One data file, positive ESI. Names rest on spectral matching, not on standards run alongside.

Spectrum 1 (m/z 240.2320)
strong (>30%): 240.232 [precursor]
medium (5-30%): 95.086 [C7H11+] 142.159 [C9H20N+ (loss of C6H10O)]
weak (<5%): 81.070 [C6H9+] 83.086 [C6H11+] 85.102 [C6H13+] 93.070 [C7H9+] 97.066 97.103 105.034 107.086 [C8H11+] 109.101 [C8H13+] 121.101 [C9H13+] 123.118 133.101 135.117 183.174 [C12H23O+ (loss of C3H7N)] 184.178 184.206 [C12H26N+ (loss of C3H4O)] 186.222 [C12H28N+ (loss of C3H2O)] 187.148 223.169
Interpretation: The ion is C15H30NO+. It comes off at 4.5 min.

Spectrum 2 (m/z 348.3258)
strong (>30%): 119.086 [C9H11+] 348.326 [precursor]
medium (5-30%): 91.055 [C7H7+] 120.089 228.232 [C14H30NO+] 256.263 [C16H34NO+ (loss of C7H8)]
weak (<5%): 81.070 92.058 93.070 95.086 117.070 135.081 145.101 161.070 197.026 229.235 230.248 241.195 257.266 269.189 285.185 331.100
Interpretation: The ion is C23H42NO+. Likely class: Benzene and substituted derivatives. It comes off at 4.5 min.

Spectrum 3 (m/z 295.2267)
strong (>30%): 81.070 [C6H9+] 93.070 [C7H9+] 95.086 [C7H11+] 107.086 [C8H11+] 109.101 [C8H13+] 121.101 [C9H13+] 123.081 [C8H11O+] 125.096 [C8H13O+] 133.065 [C9H9O+] 133.103 135.117 [C10H15+] 149.132 [C11H17+] 177.164 [C13H21+] 277.221 279.236
medium (5-30%): 83.086 [C6H11+] 97.102 [C7H13+] 99.082 105.070 [C8H9+] 119.086 [C9H11+] 123.118 137.134
Interpretation: The ion is C18H31O3+. It comes off at 4.5 min.

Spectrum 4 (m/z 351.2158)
strong (>30%): 107.086 [C8H11+] 167.106 [C10H15O2+] 287.200 [C19H27O2+ (loss of CH2O2 + H2O)]
medium (5-30%): 81.070 [C6H9+] 93.070 [C7H9+] 95.086 [C7H11+] 99.081 [C6H11O+] 119.086 [C9H11+] 121.101 [C9H13+] 139.112 [C9H15O+] 149.096 [C10H13O+] 159.117 [C12H15+] 168.110 201.163 [C15H21+] 241.194 [C18H25+] 271.205 [C19H27O+ (loss of CH4O4)] 288.203 305.210 [C19H29O3+ (loss of CH2O2)] 333.205 [C20H29O4+ (loss of H2O)] 351.214 [precursor]
weak (<5%): 109.101 [C8H13+] 133.101
Interpretation: The ion is C20H31O5+. It comes off at 4.6 min.

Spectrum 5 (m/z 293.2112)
strong (>30%): 81.070 [C6H9+] 93.070 [C7H9+] 95.050 [C6H7O+] 95.087 107.049 [C7H7O+] 107.086 [C8H11+] 109.101 [C8H13+] 111.044 [C6H7O2+] 133.101 149.096 [C10H13O+] 151.112 [C10H15O+] 275.200 [C18H27O2+ (loss of H2O)]
medium (5-30%): 79.055 [C6H7+] 91.055 [C7H7+] 105.070 [C8H9+] 119.086 [C9H11+] 121.103 125.096 [C8H13O+] 137.096 [C9H13O+] 147.117 [C11H15+] 276.204 277.220
Interpretation: The ion is C18H29O3+. Likely class: Fatty Acyls. It comes off at 4.6 min.

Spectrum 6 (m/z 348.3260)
strong (>30%): 119.086 [C9H11+] 348.326 [precursor]
medium (5-30%): 91.055 [C7H7+] 120.089 228.232 [C14H30NO+] 256.263 [C16H34NO+ (loss of C7H8)]
weak (<5%): 81.070 92.058 95.086 117.070 229.235 230.248 238.252 240.268 257.267 303.195
Interpretation: The ion is C23H42NO+. Likely class: Benzene and substituted derivatives. It comes off at 4.6 min.

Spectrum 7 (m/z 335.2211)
strong (>30%): 121.101 [C9H13+] 135.117 [C10H15+] 243.210 [C18H27+ (loss of C2H4O4)] 271.205 [C19H27O+ (loss of CH2O2 + H2O)] 289.216 [C19H29O2+ (loss of CH2O2)] 317.211 [C20H29O3+ (loss of H2O)] 335.219 [precursor]
medium (5-30%): 95.086 107.086 [C8H11+] 109.101 [C8H13+] 121.040 123.117 [C9H15+] 147.119 159.117 [C12H15+] 173.132 [C13H17+] 197.132 244.214 253.195 [C19H25+ (loss of CH6O4)] 272.208 290.219 318.213 319.205
Interpretation: Level 3: C20H30O4 | [M+H]+ | C=CC1(C)CC(O)C2(CCC3C(C)(C(=O)O)CCCC3(C)C2=O)C1 or isomer. Compound class: Organic oxygen compounds / Organooxygen compounds. It comes off at 4.7 min.

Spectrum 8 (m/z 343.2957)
strong (>30%): 240.232 [C15H30NO+]
medium (5-30%): 83.086 [C6H11+] 97.102 [C7H13+] 125.096 [C8H13O+] 175.096 189.112 241.235
weak (<5%): 81.070 93.070 95.086 107.086 109.101 111.081 121.101 139.112 [C9H15O+] 153.091 157.088 171.102 183.177 203.130 291.196 309.205
Interpretation: The ion is C19H39N2O3+. Likely class: Carboxylic acids and derivatives. It comes off at 4.7 min.

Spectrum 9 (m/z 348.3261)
strong (>30%): 119.086 [C9H11+] 348.326 [precursor]
medium (5-30%): 91.055 [C7H7+] 120.089 228.232 [C14H30NO+] 256.263 [C16H34NO+ (loss of C7H8)]
weak (<5%): 81.070 83.086 92.058 95.086 97.102 107.086 117.070 120.081 136.112 212.237 215.127 229.235 230.247 238.252 240.268 257.267
Interpretation: The ion is C23H42NO+. Likely class: Benzene and substituted derivatives. It comes off at 4.7 min.

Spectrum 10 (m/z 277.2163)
strong (>30%): 81.070 [C6H9+] 91.055 [C7H7+] 93.070 [C7H9+] 95.086 [C7H11+] 105.070 [C8H9+] 107.086 [C8H11+] 109.101 [C8H13+] 117.070 [C9H9+] 119.086 [C9H11+] 121.101 [C9H13+] 133.101 135.117 [C10H15+] 147.117 [C11H15+] 149.023 149.132 [C11H17+] 163.112 [C11H15O+] 233.132 277.220
medium (5-30%): 79.055 [C6H7+] 99.081 [C6H11O+] 123.117 [C9H15+] 131.087
Interpretation: Level 3: C18H28O2 | [M+H]+ | FA 18:4 or isomer. Class: fatty acid. It comes off at 4.7 min.

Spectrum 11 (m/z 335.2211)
strong (>30%): 89.060 136.052 [C8H8O2+•] 201.164 [C15H21+]
medium (5-30%): 81.070 [C6H9+] 93.070 [C7H9+] 95.086 [C7H11+] 105.070 [C8H9+] 109.101 [C8H13+] 119.086 [C9H11+] 121.101 [C9H13+] 124.112 131.086 [C10H11+] 133.101 145.101 [C11H13+] 167.107 [C10H15O2+] 173.132 [C13H17+] 199.148 [C15H19+] 202.167 247.169 [C16H23O2+ (loss of C4H8O2)] 271.205 [C19H27O+ (loss of CH2O2 + H2O)] 317.211 [C20H29O3+ (loss of H2O)] 335.219 [precursor]
Interpretation: The ion is C20H31O4+. It comes off at 4.8 min.

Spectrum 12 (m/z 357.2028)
strong (>30%): 357.203 [precursor]
medium (5-30%): 81.071 95.086 [C7H11+] 107.087 109.101 [C8H13+] 121.101 [C9H13+] 135.117 [C10H15+] 239.200 [C15H27O2+] 277.216 [C18H29O2+ (loss of C2HNaO2)] 287.200 305.211 323.222
weak (<5%): 83.086 [C6H11+] 91.056 93.071 97.065 [C6H9O+] 97.103 113.061 119.086 [C9H11+] 125.096 [C8H13O+] 133.101 240.232
Interpretation: C20H30NaO4+; most likely C20H30O4 as [M+Na]+. No structure assigned. It comes off at 4.8 min.

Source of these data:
Listed for the study as a whole: Homo sapiens, environmental samples
MS platform: Orbitrap (Q-Exactive)
Preparation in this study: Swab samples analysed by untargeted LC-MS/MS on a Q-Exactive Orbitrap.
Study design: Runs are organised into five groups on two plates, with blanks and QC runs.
Sample: material: swab
MassIVE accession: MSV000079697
